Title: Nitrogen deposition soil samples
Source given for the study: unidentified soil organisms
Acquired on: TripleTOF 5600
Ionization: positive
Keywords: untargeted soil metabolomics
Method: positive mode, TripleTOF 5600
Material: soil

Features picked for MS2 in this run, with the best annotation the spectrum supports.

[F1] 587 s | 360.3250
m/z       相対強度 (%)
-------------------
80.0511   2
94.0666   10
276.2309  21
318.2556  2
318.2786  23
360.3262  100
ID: Likely formula C24H41NO ([M+H]+, ion C24H42NO+). Class: Benzene and substituted derivatives.
Assigned peaks: 360.3262 C24H42NO+ (precursor) | 318.2786 C21H36NO+ loss of C3H6 | 276.2309 C18H30NO+ loss of C6H12 | 94.0666 C6H8N+
Structure candidates for C24H41NO [M+H]+, most likely first: CCCCCCCCCCCC(=O)Nc1c(C(C)C)cccc1C(C)C (in silico) 17% | not listed 83%

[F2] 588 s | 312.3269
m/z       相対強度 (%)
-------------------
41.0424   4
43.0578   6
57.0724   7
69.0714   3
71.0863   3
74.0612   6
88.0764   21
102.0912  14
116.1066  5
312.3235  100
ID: Ion formula C20H42NO+; adduct and structure open. Class: Fatty Acyls.
Assigned peaks: 312.3235 C20H42NO+ (precursor) | 116.1066 C6H14NO+ | 102.0912 C5H12NO+ | 88.0764 C4H10NO+ | 74.0612 C3H8NO+ | 71.0863 C5H11+

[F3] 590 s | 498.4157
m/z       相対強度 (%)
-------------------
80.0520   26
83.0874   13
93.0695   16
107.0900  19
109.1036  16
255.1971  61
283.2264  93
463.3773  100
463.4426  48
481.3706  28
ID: Lipid: DG 12:1_14:1 (C29H52O5, [M+NH4]+).
Assigned peaks: 463.3773 C29H51O4+ loss of H2O + NH3 | 283.2264 C17H31O3+ | 255.1971 C15H27O3+ | 93.0695 C7H9+

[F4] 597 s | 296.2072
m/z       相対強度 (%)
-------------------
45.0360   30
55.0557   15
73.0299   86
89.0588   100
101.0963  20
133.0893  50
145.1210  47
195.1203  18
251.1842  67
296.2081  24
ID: Ion formula C13H30NO6+; adduct and structure open.
Assigned peaks: 296.2081 C13H30NO6+ (precursor) | 251.1842 C12H27O5+ loss of CH3NO | 145.1210 C8H17O2+ | 101.0963 C6H13O+ | 89.0588 C4H9O2+ | 73.0299 C3H5O2+ | 55.0557 C4H7+

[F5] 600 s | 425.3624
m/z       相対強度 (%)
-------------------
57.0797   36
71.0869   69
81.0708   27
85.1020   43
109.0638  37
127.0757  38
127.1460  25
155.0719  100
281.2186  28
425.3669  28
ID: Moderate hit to DINCH, CC(C)CCCCCCOC(=O)C1CCCCC1C(=O)OCCCCCCC(C)C; C26H48O4 as [M+H]+. The formula is firmer than the structure.
Assigned peaks: 425.3669 C26H49O4+ (precursor) | 155.0719 C8H11O3+ | 127.0757 C7H11O2+ | 109.0638 C7H9O+ | 85.1020 C6H13+ | 81.0708 C6H9+ | 71.0869 C5H11+

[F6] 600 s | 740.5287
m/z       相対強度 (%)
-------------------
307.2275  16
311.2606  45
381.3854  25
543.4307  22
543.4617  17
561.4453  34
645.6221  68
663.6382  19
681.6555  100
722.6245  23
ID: Level 4: C41H74NO10+.
Assigned peaks: 543.4617 C32H63O6+ | 307.2275 C19H31O3+

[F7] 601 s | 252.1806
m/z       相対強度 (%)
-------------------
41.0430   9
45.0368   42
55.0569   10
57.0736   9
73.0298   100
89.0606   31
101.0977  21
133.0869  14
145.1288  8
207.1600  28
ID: Ion formula C11H26NO5+; adduct and structure open. Another ion of the same compound would help confirm this.
Assigned peaks: 207.1600 C10H23O4+ loss of CH3NO | 133.0869 C6H13O3+ | 89.0606 C4H9O2+ | 73.0298 C3H5O2+

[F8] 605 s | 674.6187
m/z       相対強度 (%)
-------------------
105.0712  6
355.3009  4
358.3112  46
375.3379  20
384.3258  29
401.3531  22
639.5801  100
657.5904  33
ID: Ion formula probably C42H80N3O3+. Another ion of the same compound would help confirm this.
Assigned peaks: 657.5904 C42H77N2O3+ loss of NH3 | 639.5801 C42H75N2O2+ loss of H2O + NH3 | 401.3531 C26H45N2O+ | 384.3258 C21H42N3O3+ | 375.3379 C24H43N2O+ | 358.3112 C24H40NO+ | 355.3009 C25H39O+ | 105.0712 C8H9+

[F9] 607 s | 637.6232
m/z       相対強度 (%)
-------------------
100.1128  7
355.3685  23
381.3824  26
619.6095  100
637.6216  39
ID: Ion formula C40H81N2O3+; adduct and structure open. Class: Fatty Acyls.
Assigned peaks: 637.6216 C40H81N2O3+ (precursor) | 619.6095 C40H79N2O2+ loss of H2O | 381.3824 C24H49N2O+ | 355.3685 C22H47N2O+ | 100.1128 C6H14N+

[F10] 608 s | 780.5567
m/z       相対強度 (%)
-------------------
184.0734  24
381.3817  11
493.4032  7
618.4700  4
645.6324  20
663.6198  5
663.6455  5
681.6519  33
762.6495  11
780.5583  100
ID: Lipid: PC 36:5 (C44H78NO8P, [M+H]+). Only the total of carbons and double bonds is known.
Assigned peaks: 780.5583 C44H79NO8P+ (precursor) | 184.0734 C5H15NO4P+

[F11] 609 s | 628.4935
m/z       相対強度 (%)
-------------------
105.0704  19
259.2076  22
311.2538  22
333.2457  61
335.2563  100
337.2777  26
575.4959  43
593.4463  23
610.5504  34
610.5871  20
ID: Ion formula C39H66NO5+; adduct and structure open. Class: Glycerolipids.
Assigned peaks: 335.2563 C21H35O3+ | 259.2076 C18H27O+ | 105.0704 C8H9+

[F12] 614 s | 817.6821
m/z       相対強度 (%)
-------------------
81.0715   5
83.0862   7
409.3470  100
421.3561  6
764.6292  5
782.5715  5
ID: Ion formula C58H89O2+; adduct and structure open. Class: Steroids and steroid derivatives.
Assigned peaks: 409.3470 C29H45O+ | 83.0862 C6H11+

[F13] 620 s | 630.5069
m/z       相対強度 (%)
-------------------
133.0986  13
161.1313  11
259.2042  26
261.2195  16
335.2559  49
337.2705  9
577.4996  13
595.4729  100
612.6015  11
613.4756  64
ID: Ion formula C39H68NO5+; adduct and structure open. Class: Glycerolipids.
Assigned peaks: 595.4729 C39H63O4+ loss of H2O + NH3 | 335.2559 C21H35O3+ | 261.2195 C18H29O+ | 259.2042 C18H27O+ | 161.1313 C12H17+

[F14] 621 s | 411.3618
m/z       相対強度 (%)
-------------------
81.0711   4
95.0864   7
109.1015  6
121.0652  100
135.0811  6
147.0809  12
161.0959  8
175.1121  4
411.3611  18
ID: Ion formula C29H47O+; adduct and structure open.
Assigned peaks: 411.3611 C29H47O+ (precursor) | 175.1121 C12H15O+ | 161.0959 C11H13O+ | 147.0809 C10H11O+ | 135.0811 C9H11O+ | 121.0652 C8H9O+ | 109.1015 C8H13+ | 95.0864 C7H11+ | 81.0711 C6H9+
Structure candidates for C29H46O [M+H]+, most likely first: stigmast-1,4-dien-3-one, CCC(CCC(C)C1CCC2C3CCC4=CC(=O)C=CC4(C)C3CCC12C)C(C)C 40% | 5DFB5B8A-B23B-476A-A16D-E3081D5A7195, CCC(CCC(C)C1CCC2C3CCC4=CC=CC(=O)C4(C)C3CCC12C)C(C)C 4% | not listed 56%

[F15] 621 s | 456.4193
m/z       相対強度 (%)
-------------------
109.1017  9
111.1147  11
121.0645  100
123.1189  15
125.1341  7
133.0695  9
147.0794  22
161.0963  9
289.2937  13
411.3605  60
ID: Ion formula C31H54NO+; adduct and structure open.
Assigned peaks: 411.3605 C29H47O+ loss of C2H7N | 161.0963 C11H13O+ | 147.0794 C10H11O+ | 121.0645 C8H9O+ | 109.1017 C8H13+

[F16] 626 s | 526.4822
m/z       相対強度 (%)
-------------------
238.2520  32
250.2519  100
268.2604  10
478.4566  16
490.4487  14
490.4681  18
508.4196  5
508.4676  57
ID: Ion formula C32H64NO4+; adduct and structure open. Another ion of the same compound would help confirm this.
Assigned peaks: 250.2519 C17H32N+ | 238.2520 C16H32N+

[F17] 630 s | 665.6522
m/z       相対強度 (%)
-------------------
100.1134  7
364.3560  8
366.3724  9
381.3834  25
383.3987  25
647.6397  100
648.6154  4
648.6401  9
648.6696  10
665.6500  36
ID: Ion formula C42H85N2O3+; adduct and structure open. Class: Fatty Acyls.
Assigned peaks: 665.6500 C42H85N2O3+ (precursor) | 647.6397 C42H83N2O2+ loss of H2O | 383.3987 C24H51N2O+ | 381.3834 C24H49N2O+ | 366.3724 C24H48NO+ | 364.3560 C24H46NO+ | 100.1134 C6H14N+

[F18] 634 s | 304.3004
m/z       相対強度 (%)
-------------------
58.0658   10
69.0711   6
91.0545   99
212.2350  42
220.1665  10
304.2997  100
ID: [M]+ of C21H38N: Benzododecinium, CCCCCCCCCCCC[N+](C)(C)Cc1ccccc1, or an isomer much like it. Class: Benzene and substituted derivatives.
Assigned peaks: 304.2997 C21H38N+ (precursor) | 91.0545 C7H7+ | 69.0711 C5H9+ | 58.0658 C3H8N+
Structure candidates for C21H38N [M]+, most likely first: Benzododecinium, CCCCCCCCCCCC[N+](C)(C)Cc1ccccc1 48% | not listed 52%

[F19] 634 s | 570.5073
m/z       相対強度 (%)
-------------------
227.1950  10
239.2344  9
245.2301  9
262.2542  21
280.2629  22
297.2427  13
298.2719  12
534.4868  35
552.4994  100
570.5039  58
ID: Likely formula C34H67NO5 ([M+H]+, ion C34H68NO5+).
Assigned peaks: 570.5039 C34H68NO5+ (precursor) | 552.4994 C34H66NO4+ loss of H2O | 534.4868 C34H64NO3+ loss of 2 H2O | 298.2719 C18H36NO2+ | 297.2427 C18H33O3+ | 280.2629 C18H34NO+ | 262.2542 C18H32N+

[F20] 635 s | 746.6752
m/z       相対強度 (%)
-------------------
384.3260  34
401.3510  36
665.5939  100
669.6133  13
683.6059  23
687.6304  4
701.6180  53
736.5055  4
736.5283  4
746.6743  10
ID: No confident match or formula.

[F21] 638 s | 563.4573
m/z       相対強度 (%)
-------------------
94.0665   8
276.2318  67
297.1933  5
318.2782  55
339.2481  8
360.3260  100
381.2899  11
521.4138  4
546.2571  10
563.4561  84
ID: Likely formula C37H58N2O2 ([M+H]+, ion C37H59N2O2+). Class: Benzene and substituted derivatives.
Assigned peaks: 563.4561 C37H59N2O2+ (precursor) | 521.4138 C34H53N2O2+ loss of C3H6 | 381.2899 C25H37N2O+ | 360.3260 C24H42NO+ | 318.2782 C21H36NO+ | 276.2318 C18H30NO+ | 94.0665 C6H8N+
Structure candidates for C37H58N2O2 [M+H]+, most likely first: CCCCCCCCCCCC(=O)N(C(=O)Nc1c(C(C)C)cccc1C(C)C)c1c(C(C)C)cccc1C(C)C (in silico) 15% | not listed 85%

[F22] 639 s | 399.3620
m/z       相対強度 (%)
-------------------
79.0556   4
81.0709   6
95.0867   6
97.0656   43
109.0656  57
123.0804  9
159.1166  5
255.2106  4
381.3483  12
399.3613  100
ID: Ion formula C28H47O+; adduct and structure open. Class: Steroids and steroid derivatives.
Assigned peaks: 399.3613 C28H47O+ (precursor) | 255.2106 C19H27+ | 159.1166 C12H15+ | 123.0804 C8H11O+ | 109.0656 C7H9O+ | 97.0656 C6H9O+ | 95.0867 C7H11+ | 81.0709 C6H9+ | 79.0556 C6H7+

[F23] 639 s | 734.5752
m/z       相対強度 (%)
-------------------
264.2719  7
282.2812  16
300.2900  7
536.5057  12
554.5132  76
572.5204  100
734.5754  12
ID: Likely formula C40H79NO10 ([M+H]+, ion C40H80NO10+). Class: Sphingolipids.
Assigned peaks: 734.5754 C40H80NO10+ (precursor) | 572.5204 C34H70NO5+ | 554.5132 C34H68NO4+ | 536.5057 C34H66NO3+ | 300.2900 C18H38NO2+ | 282.2812 C18H36NO+

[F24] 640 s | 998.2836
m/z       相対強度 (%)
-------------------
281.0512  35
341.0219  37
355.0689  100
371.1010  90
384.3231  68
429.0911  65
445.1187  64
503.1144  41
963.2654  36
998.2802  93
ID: No confident match or formula.

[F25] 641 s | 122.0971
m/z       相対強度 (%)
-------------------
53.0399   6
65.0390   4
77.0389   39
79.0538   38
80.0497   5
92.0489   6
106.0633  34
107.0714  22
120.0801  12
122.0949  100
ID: No confident match or formula.

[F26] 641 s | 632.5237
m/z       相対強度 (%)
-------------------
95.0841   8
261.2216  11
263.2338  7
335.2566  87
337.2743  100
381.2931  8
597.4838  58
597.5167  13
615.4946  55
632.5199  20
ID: DG 18:2_18:3, C39H66O5, [M+NH4]+; diacylglycerol by its class-specific fragments. Chain lengths come from the fragments; sn-positions and double-bond positions are open.
Assigned peaks: 632.5199 C39H70NO5+ (precursor) | 615.4946 C39H67O5+ loss of NH3 | 597.4838 C39H65O4+ loss of H2O + NH3 | 337.2743 C21H37O3+ | 335.2566 C21H35O3+ | 261.2216 C18H29O+

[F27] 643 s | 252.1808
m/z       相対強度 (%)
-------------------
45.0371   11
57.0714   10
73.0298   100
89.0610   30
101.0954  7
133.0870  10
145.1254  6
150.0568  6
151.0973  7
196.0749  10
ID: Ion formula C11H26NO5+; adduct and structure open. Another ion of the same compound would help confirm this.
Assigned peaks: 151.0973 C6H15O4+ | 133.0870 C6H13O3+ | 101.0954 C6H13O+ | 89.0610 C4H9O2+ | 73.0298 C3H5O2+

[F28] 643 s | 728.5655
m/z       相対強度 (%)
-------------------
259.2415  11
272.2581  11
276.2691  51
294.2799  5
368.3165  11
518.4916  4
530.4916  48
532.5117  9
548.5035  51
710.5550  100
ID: Likely formula C41H77NO9 ([M+H]+, ion C41H78NO9+). Class: Sphingolipids.
Assigned peaks: 710.5550 C41H76NO8+ loss of H2O | 548.5035 C35H66NO3+ | 532.5117 C35H66NO2+ | 530.4916 C35H64NO2+ | 518.4916 C34H64NO2+ | 368.3165 C22H42NO3+ | 294.2799 C19H36NO+ | 276.2691 C19H34N+ | 272.2581 C16H34NO2+ | 259.2415 C19H31+

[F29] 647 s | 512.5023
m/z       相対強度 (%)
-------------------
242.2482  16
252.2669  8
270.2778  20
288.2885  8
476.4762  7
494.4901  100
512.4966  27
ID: Likely formula C32H65NO3 ([M+H]+, ion C32H66NO3+). Class: Sphingolipids.
Assigned peaks: 494.4901 C32H64NO2+ loss of H2O | 288.2885 C17H38NO2+ | 270.2778 C17H36NO+ | 252.2669 C17H34N+ | 242.2482 C15H32NO+

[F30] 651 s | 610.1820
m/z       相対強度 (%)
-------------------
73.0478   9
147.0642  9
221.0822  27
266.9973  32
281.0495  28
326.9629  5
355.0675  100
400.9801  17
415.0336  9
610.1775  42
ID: Unassigned.
